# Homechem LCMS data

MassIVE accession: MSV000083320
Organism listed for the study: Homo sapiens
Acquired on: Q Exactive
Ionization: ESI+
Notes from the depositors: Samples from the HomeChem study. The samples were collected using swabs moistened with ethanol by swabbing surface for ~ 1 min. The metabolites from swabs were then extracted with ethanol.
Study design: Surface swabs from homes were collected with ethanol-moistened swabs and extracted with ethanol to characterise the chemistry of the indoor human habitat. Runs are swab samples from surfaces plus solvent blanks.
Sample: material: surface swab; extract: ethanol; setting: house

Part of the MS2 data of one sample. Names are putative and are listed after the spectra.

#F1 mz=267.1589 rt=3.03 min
vs, above 50% of base peak: 209.1171 [C12H17O3+ loss of C3H6O]
s, 15-50%: 149.0960 [C10H13O+] / 167.1066 [C10H15O2+] / 191.1065 [C12H15O2+ loss of C3H8O2] / 249.1483 [C15H21O3+ loss of H2O] / 267.1578 [C15H23O4+ (precursor)]
m, 4-15%: 93.0698 [C7H9+] / 97.0648 [C6H9O+] / 99.0440 [C5H7O2+] / 101.0597 [C5H9O2+] / 107.0854 [C8H11+] / 111.0803 [C7H11O+] / 121.1011 / 123.0803 [C8H11O+] / 125.0596 [C7H9O2+] / 131.0854 [C10H11+] / 145.1011 [C11H13+] / 163.1117 [C11H15O+] / 171.1167 [C13H15+ loss of C2H8O4] / 189.1272 [C13H17O+ loss of C2H6O3] / 207.1379 [C13H19O2+ loss of C2H4O2] / 231.1379 [C15H19O2+ loss of 2 H2O]
#F2 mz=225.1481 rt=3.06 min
vs, above 50% of base peak: 207.1378 [C13H19O2+ loss of H2O]
s, 15-50%: 99.0440 [C5H7O2+] / 137.0960 [C9H13O+ loss of C4H8O2] / 189.0908
m, 4-15%: 95.0491 [C6H7O+] / 95.0855 [C7H11+] / 99.0803 [C6H11O+] / 107.0491 [C7H7O+] / 107.0855 [C8H11+] / 109.0647 [C7H9O+] / 119.0854 [C9H11+] / 123.0803 [C8H11O+] / 127.0752 [C7H11O2+ loss of C6H10O] / 133.1010 [C10H13+ loss of C3H8O3] / 149.0960 [C10H13O+ loss of C3H8O2] / 161.0960 [C11H13O+ loss of C2H8O2] / 165.1273 [C11H17O+ loss of C2H4O2] / 171.0802 / 179.1065 [C11H15O2+ loss of C2H6O] / 189.1271 [C13H17O+ loss of 2 H2O] / 207.1014 / 225.1479 [C13H21O3+ (precursor)]
#F3 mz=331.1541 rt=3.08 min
vs, above 50% of base peak: 137.0596 [C8H9O2+] / 151.0753 [C9H11O2+] / 227.1065 [C15H15O2+]
s, 15-50%: 119.0490 [C8H7O+] / 149.0596 [C9H9O2+] / 157.0647 [C11H9O+] / 163.0750 [C10H11O2+] / 189.0909 [C12H13O2+] / 195.0803 [C14H11O+] / 253.0859 [C16H13O3+ loss of C3H10O2] / 253.1223 [C17H17O2+ loss of C2H6O3] / 255.1015 [C16H15O3+ loss of C3H8O2] / 285.1122 [C17H17O4+ loss of C2H6O] / 287.1274 [C17H19O4+ loss of C2H4O] / 316.0897
m, 4-15%: 91.0541 [C7H7+] / 129.0697 [C10H9+] / 161.0598 [C10H9O2+] / 221.0598 / 221.0960 [C16H13O+] / 223.0754 / 313.1437 [C19H21O4+ loss of H2O]
#F4 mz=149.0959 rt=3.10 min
vs, above 50% of base peak: 131.0854 [C10H11+ loss of H2O] / 149.0960 [C10H13O+ (precursor)]
s, 15-50%: 91.0541 [C7H7+ loss of C3H6O] / 93.0698 [C7H9+ loss of C3H4O] / 107.0854 [C8H11+ loss of C2H2O] / 121.1010
m, 4-15%: 79.0544 [C6H7+ loss of C4H6O] / 105.0333 [C7H5O+ loss of C3H8] / 105.0698 [C8H9+ loss of C2H4O] / 116.0618 / 119.0854 [C9H11+ loss of CH2O] / 121.0648 [C8H9O+ loss of C2H4] / 129.0696
w, below 4%: 81.0700 [C6H9+ loss of C4H4O] / 95.0489 [C6H7O+ loss of C4H6] / 103.0540 / 107.0489 [C7H7O+ loss of C3H6] / 109.0647 / 121.0282 / 123.0800 / 133.0652 / 133.1011
#F5 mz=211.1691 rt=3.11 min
vs, above 50% of base peak: 109.1011 [C8H13+] / 135.1167 [C10H15+ loss of C3H8O2]
s, 15-50%: 81.0700 [C6H9+] / 95.0854 [C7H11+] / 107.0854 [C8H11+] / 119.0854 / 133.1011 [C10H13+ loss of C3H10O2] / 137.0960 [C9H13O+ loss of C4H10O] / 151.1480 [C11H19+ loss of C2H4O2] / 175.1480 [C13H19+ loss of 2 H2O] / 193.1585 [C13H21O+ loss of H2O]
m, 4-15%: 83.0492 [C5H7O+] / 83.0856 [C6H11+] / 93.0698 [C7H9+] / 99.0804 [C6H11O+] / 105.0698 [C8H9+] / 109.0647 [C7H9O+] / 121.1011 / 123.0803 [C8H11O+ loss of C5H12O] / 123.1167 [C9H15+ loss of C4H8O2] / 149.1324 [C11H17+ loss of C2H6O2] / 151.1116 [C10H15O+ loss of C3H8O]
#F6 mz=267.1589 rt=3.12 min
vs, above 50% of base peak: 209.1171 [C12H17O3+ loss of C3H6O]
s, 15-50%: 125.0596 [C7H9O2+] / 149.0960 [C10H13O+] / 167.1065 [C10H15O2+] / 189.1272 [C13H17O+ loss of C2H6O3] / 191.1064 [C12H15O2+ loss of C3H8O2] / 249.1484 [C15H21O3+ loss of H2O] / 267.1586 [C15H23O4+ (precursor)]
m, 4-15%: 99.0440 [C5H7O2+] / 101.0597 [C5H9O2+] / 107.0855 [C8H11+] / 111.0803 [C7H11O+] / 121.1011 / 123.0803 [C8H11O+] / 141.0909 [C8H13O2+] / 145.1010 [C11H13+] / 163.1116 [C11H15O+] / 171.1167 [C13H15+ loss of C2H8O4] / 173.0960 [C12H13O+ loss of C3H10O3] / 207.1378 [C13H19O2+ loss of C2H4O2] / 213.1272 [C15H17O+ loss of 3 H2O] / 231.1378 [C15H19O2+ loss of 2 H2O]
#F7 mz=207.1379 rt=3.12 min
vs, above 50% of base peak: 207.1378 [C13H19O2+ (precursor)]
s, 15-50%: 149.0960 [C10H13O+ loss of C3H6O]
m, 4-15%: 121.0647 [C8H9O+ loss of C5H10O] / 147.1167 [C11H15+ loss of C2H4O2] / 165.1273 [C11H17O+ loss of C2H2O] / 189.1272 [C13H17O+ loss of H2O]
w, below 4%: 93.0698 [C7H9+] / 95.0490 [C6H7O+] / 99.0440 [C5H7O2+] / 105.0698 [C8H9+] / 107.0854 [C8H11+] / 109.0647 [C7H9O+ loss of C6H10O] / 119.0854 [C9H11+ loss of C4H8O2] / 121.1011 / 123.0803 [C8H11O+ loss of C5H8O] / 135.0803 [C9H11O+ loss of C4H8O] / 137.0960 [C9H13O+ loss of C4H6O] / 147.0803 [C10H11O+ loss of C3H8O] / 150.1037 [C10H14O+•] / 161.0960 [C11H13O+ loss of C2H6O] / 161.1325 [C12H17+ loss of CH2O2] / 171.1166 [C13H15+ loss of 2 H2O]
#F8 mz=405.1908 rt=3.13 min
vs, above 50% of base peak: 167.0702 [C9H11O3+]
s, 15-50%: 163.0752 [C10H11O2+] / 193.0857 [C11H13O3+]
m, 4-15%: 107.0491 [C7H7O+] / 131.0490 [C9H7O+] / 133.0647 [C9H9O+] / 151.0751 [C9H11O2+] / 161.0596 [C10H9O2+] / 181.0857 [C10H13O3+] / 405.1888 [C22H29O7+ (precursor)]
w, below 4%: 103.0541 / 105.0698 / 121.0646 / 137.0597 / 145.0646 / 177.0910 / 179.0697 / 187.0753 / 219.1016 / 323.1271 / 355.1536
#F9 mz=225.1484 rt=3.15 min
vs, above 50% of base peak: 207.1378 [C13H19O2+ loss of H2O]
s, 15-50%: 99.0440 [C5H7O2+] / 137.0960 [C9H13O+ loss of C4H8O2] / 149.0959 [C10H13O+ loss of C3H8O2] / 225.1471 [C13H21O3+ (precursor)]
m, 4-15%: 81.0700 [C6H9+] / 95.0490 [C6H7O+] / 95.0855 [C7H11+] / 97.0649 [C6H9O+] / 99.0805 [C6H11O+] / 107.0856 [C8H11+] / 109.0648 [C7H9O+] / 119.0853 [C9H11+] / 121.0649 [C8H9O+] / 123.0801 [C8H11O+] / 125.0962 / 127.0750 [C7H11O2+ loss of C6H10O] / 135.0806 [C9H11O+ loss of C4H10O2] / 147.0803 [C10H11O+ loss of C3H10O2] / 147.1171 [C11H15+ loss of C2H6O3] / 165.1275 [C11H17O+ loss of C2H4O2] / 189.1274 [C13H17O+ loss of 2 H2O]
#F10 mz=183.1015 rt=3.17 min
vs, above 50% of base peak: 95.0491 [C6H7O+ loss of C4H8O2] / 97.0647 [C6H9O+ loss of C4H6O2] / 99.0803 [C6H11O+ loss of C4H4O2] / 123.0439 [C7H7O2+ loss of C3H8O] / 123.0803 [C8H11O+ loss of C2H4O2]
s, 15-50%: 81.0700 [C6H9+] / 93.0698 [C7H9+ loss of C3H6O3] / 95.0854 [C7H11+ loss of C3H4O3] / 99.0439 [C5H7O2+ loss of C5H8O] / 105.0698 [C8H9+ loss of C2H6O3] / 109.0648 [C7H9O+ loss of C3H6O2] / 111.0439 [C6H7O2+ loss of C4H8O] / 119.0854 [C9H11+ loss of CH2O2 + H2O] / 125.0596 [C7H9O2+ loss of C3H6O] / 137.0960 [C9H13O+ loss of CH2O2] / 137.1323 / 140.0466 [C7H8O3+•] / 155.0339 / 155.0702 [C8H11O3+ loss of C2H4] / 165.0909 [C10H13O2+ loss of H2O] / 165.1273 / 183.1019 [C10H15O3+ (precursor)]
#F11 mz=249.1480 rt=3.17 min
vs, above 50% of base peak: 249.1480 [C15H21O3+ (precursor)]
s, 15-50%: 131.0854 [C10H11+] / 171.1166 [C13H15+ loss of C2H6O3] / 189.1272 [C13H17O+ loss of C2H4O2] / 191.1064 [C12H15O2+ loss of C3H6O] / 207.1378 [C13H19O2+ loss of C2H2O] / 231.1378 [C15H19O2+ loss of H2O]
m, 4-15%: 99.0439 [C5H7O2+] / 107.0855 [C8H11+] / 109.0647 [C7H9O+] / 111.0803 [C7H11O+] / 119.0854 [C9H11+] / 123.0803 [C8H11O+] / 135.0803 [C9H11O+] / 145.1010 [C11H13+] / 149.0961 [C10H13O+] / 159.0804 [C11H11O+ loss of C4H10O2] / 163.1116 [C11H15O+ loss of C4H6O2] / 167.1066 [C10H15O2+ loss of C5H6O] / 173.0960 [C12H13O+ loss of C3H8O2] / 187.0752 [C12H11O2+ loss of C3H10O] / 213.1271 [C15H17O+ loss of 2 H2O]
#F12 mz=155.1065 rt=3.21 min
vs, above 50% of base peak: 95.0855 [C7H11+ loss of C2H4O2]
s, 15-50%: 85.0285 [C4H5O2+ loss of C5H10] / 93.0699 [C7H9+ loss of C2H6O2] / 95.0491 [C6H7O+ loss of C3H8O] / 99.0804 [C6H11O+ loss of C3H4O] / 109.1011 [C8H13+ loss of CH2O2] / 113.9636 / 155.1065 [C9H15O2+ (precursor)]
m, 4-15%: 81.0337 [C5H5O+ loss of C4H10O] / 81.0700 [C6H9+ loss of C3H6O2] / 90.9477 / 91.0542 [C7H7+ loss of C2H8O2] / 97.0647 [C6H9O+ loss of C3H6O] / 99.0440 [C5H7O2+ loss of C4H8] / 109.0648 [C7H9O+ loss of C2H6O] / 113.0597 [C6H9O2+ loss of C3H6] / 119.0854 [C9H11+ loss of 2 H2O] / 123.0440 / 127.1117 [C8H15O+ loss of CO] / 131.9742 / 137.0959 [C9H13O+ loss of H2O]
w, below 4%: 140.0467
#F13 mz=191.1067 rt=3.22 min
vs, above 50% of base peak: 109.0648 [C7H9O+ loss of C5H6O] / 145.1011 [C11H13+ loss of CH2O2] / 191.1065 [C12H15O2+ (precursor)]
s, 15-50%: 105.0698 [C8H9+ loss of C4H6O2]
m, 4-15%: 81.0700 [C6H9+] / 83.0493 [C5H7O+] / 91.0541 [C7H7+] / 107.0855 [C8H11+ loss of C4H4O2] / 117.0697 [C9H9+ loss of C3H6O2] / 119.0855 [C9H11+ loss of C3H4O2] / 131.0854 [C10H11+ loss of C2H4O2] / 133.1011 [C10H13+ loss of C2H2O2] / 147.1167 [C11H15+ loss of CO2] / 149.0959 [C10H13O+ loss of C2H2O] / 163.1116 [C11H15O+ loss of CO] / 173.0960 [C12H13O+ loss of H2O] / 173.1325
w, below 4%: 79.0544 / 93.0699 / 121.0648 / 130.0776 / 149.0598
#F14 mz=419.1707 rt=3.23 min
vs, above 50% of base peak: 167.0702 [C9H11O3+]
s, 15-50%: 161.0597 [C10H9O2+]
m, 4-15%: 105.0700 [C8H9+] / 107.0490 [C7H7O+] / 133.0647 [C9H9O+] / 193.0859 [C11H13O3+] / 207.0654 [C11H11O4+] / 209.0807 [C11H13O4+] / 401.1584 [C22H25O7+ loss of H2O]
w, below 4%: 79.0547 / 95.0494 / 109.0644 / 121.0650 / 123.0439 / 137.0598 / 159.0801 / 175.0751 / 247.0959 / 249.1126 / 253.1076 / 351.1227 / 383.1472
#F15 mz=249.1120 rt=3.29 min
vs, above 50% of base peak: 249.1120 [C14H17O4+ (precursor)]
s, 15-50%: 131.0854 [C10H11+] / 159.0804 [C11H11O+ loss of C3H6O3] / 187.0752 [C12H11O2+ loss of C2H6O2]
m, 4-15%: 129.0697 [C10H9+] / 157.0648 [C11H9O+ loss of C3H8O3] / 161.0960 [C11H13O+ loss of C3H4O3] / 163.1116 [C11H15O+ loss of C3H2O3] / 170.0725 [C12H10O+•] / 171.0802 [C12H11O+ loss of C2H6O3] / 189.0908 [C12H13O2+ loss of C2H4O2] / 204.0780 [C12H12O3+•] / 216.0781 [C13H12O3+•] / 221.1170 [C13H17O3+ loss of CO] / 231.1015 [C14H15O3+ loss of H2O]
w, below 4%: 128.0620 [C10H8+•] / 141.0696 [C11H9+] / 143.0854 [C11H11+] / 144.0569 [C10H8O+•] / 145.0646 [C10H9O+] / 173.0596 [C11H9O2+ loss of C3H8O2] / 199.0753 [C13H11O2+ loss of CH6O2]
#F16 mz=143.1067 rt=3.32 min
vs, above 50% of base peak: 85.0648 [C5H9O+ loss of C3H6O] / 107.0854 [C8H11+ loss of 2 H2O] / 125.0960
s, 15-50%: 79.0180 / 83.0492 [C5H7O+ loss of C3H8O] / 83.0855 [C6H11+ loss of C2H4O2] / 88.0233 / 97.0647 [C6H9O+ loss of C2H6O] / 97.1012 [C7H13+ loss of CH2O2] / 120.0235 / 128.0619 / 143.1065 [C8H15O2+ (precursor)]
m, 4-15%: 79.0543 [C6H7+ loss of C2H8O2] / 81.0699 [C6H9+ loss of C2H6O2] / 97.0076 / 99.0440 [C5H7O2+ loss of C3H8] / 114.1149 / 115.0750 [C6H11O2+ loss of C2H4]
w, below 4%: 84.9697 / 108.0308 / 125.0594 / 140.1292
#F17 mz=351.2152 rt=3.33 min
vs, above 50% of base peak: 351.2142 [C18H32NaO5+ (precursor)]
m, 4-15%: 333.2032 [C18H30NaO4+ loss of H2O]
w, below 4%: 99.0440 [C5H7O2+] / 123.0802 [C8H11O+] / 167.0678 [C7H12NaO3+] / 207.1354 [C11H20NaO2+] / 251.1249 [C12H20NaO4+] / 293.1718 [C15H26NaO4+ loss of C3H6O] / 333.1673
#F18 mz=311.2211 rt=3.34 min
vs, above 50% of base peak: 105.0699 [C8H9+] / 107.0854 [C8H11+] / 109.0647 [C7H9O+] / 119.0854 [C9H11+] / 125.0959 / 171.1165 [C13H15+]
s, 15-50%: 81.0699 [C6H9+] / 83.0492 [C5H7O+] / 93.0697 [C7H9+] / 95.0855 [C7H11+] / 99.0439 [C5H7O2+] / 109.1011 [C8H13+] / 121.1011 / 127.0751 [C7H11O2+] / 133.1008 [C10H13+] / 145.1009 [C11H13+] / 147.1167 [C11H15+] / 149.0959 [C10H13O+] / 159.1167 [C12H15+] / 175.1482 [C13H19+] / 185.1326 / 189.1273
#F19 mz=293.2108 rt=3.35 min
vs, above 50% of base peak: 99.0439 [C5H7O2+] / 107.0854 [C8H11+] / 119.0854 [C9H11+] / 127.1115 [C8H15O+] / 147.1166 [C11H15+] / 149.0960 [C10H13O+] / 171.1166 / 275.2003 [C18H27O2+ loss of H2O]
s, 15-50%: 93.0698 [C7H9+] / 95.0854 [C7H11+] / 99.0803 [C6H11O+] / 105.0698 [C8H9+] / 109.0647 [C7H9O+] / 109.1011 [C8H13+] / 123.0802 [C8H11O+] / 125.0959 / 133.1010 [C10H13+] / 145.1010 [C11H13+] / 153.0909 [C9H13O2+] / 189.1272 [C13H17O+] / 257.1897 [C18H25O+ loss of 2 H2O] / 293.2104 [C18H29O3+ (precursor)]
#F20 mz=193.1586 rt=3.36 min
vs, above 50% of base peak: 107.0854 [C8H11+ loss of C5H10O]
s, 15-50%: 105.0698 [C8H9+ loss of C5H12O] / 119.0854 [C9H11+ loss of C4H10O] / 133.1010 [C10H13+ loss of C3H8O] / 135.1166 [C10H15+ loss of C3H6O] / 175.1479 [C13H19+ loss of H2O] / 193.1584 [C13H21O+ (precursor)]
m, 4-15%: 79.0543 [C6H7+] / 81.0699 [C6H9+] / 91.0542 [C7H7+] / 93.0698 [C7H9+] / 95.0854 [C7H11+ loss of C6H10O] / 109.0646 [C7H9O+ loss of C6H12] / 109.1011 [C8H13+ loss of C5H8O] / 121.1010 / 133.0647 / 135.0802 [C9H11O+ loss of C4H10] / 137.0960 [C9H13O+ loss of C4H8] / 147.1167 [C11H15+ loss of C2H6O] / 151.1116 [C10H15O+ loss of C3H6] / 161.0596 / 175.1128

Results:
F1 (267.1589): Composition C15H23O4+; not identified further.
F2 (225.1481): C13H21O3+; most likely C13H20O3 as [M+H]+. No structure assigned.
F3 (331.1541): Composition C19H23O5+; not identified further.
F4 (149.0959): Composition C10H13O+; not identified further.
F5 (211.1691): Composition C13H23O2+; not identified further.
F6 (267.1589): Composition C15H23O4+; not identified further.
F7 (207.1379): Composition C13H19O2+; not identified further.
F8 (405.1908): Composition C22H29O7+; not identified further.
F9 (225.1484): C13H21O3+; most likely C13H20O3 as [M+H]+. No structure assigned.
F10 (183.1015): Composition C10H15O3+; not identified further.
F11 (249.1480): Composition C15H21O3+; not identified further.
F12 (155.1065): Composition C9H15O2+; not identified further.
F13 (191.1067): Composition C12H15O2+; not identified further.
F14 (419.1707): C22H27O8+; most likely C22H26O8 as [M+H]+. No structure assigned. Class: Furanoid lignans.
Chance of each structure for C22H26O8 [M+H]+: 3,4-bis[(4-hydroxy-3,5-dimethoxyphenyl)methyl]oxolan-2-one, COc1cc(CC2COC(=O)C2Cc2cc(OC)c(O)c(OC)c2)cc(OC)c1O (in silico), p=11%; none of these, p=89%
F15 (249.1120): Composition C14H17O4+; not identified further.
F16 (143.1067): Composition C8H15O2+; not identified further.
F17 (351.2152): C18H32NaO5+; most likely C18H32O5 as [M+Na]+. No structure assigned.
F18 (311.2211): Composition C18H31O4+; not identified further.
F19 (293.2108): Composition C18H29O3+; not identified further.
F20 (193.1586): Composition C13H21O+; not identified further.
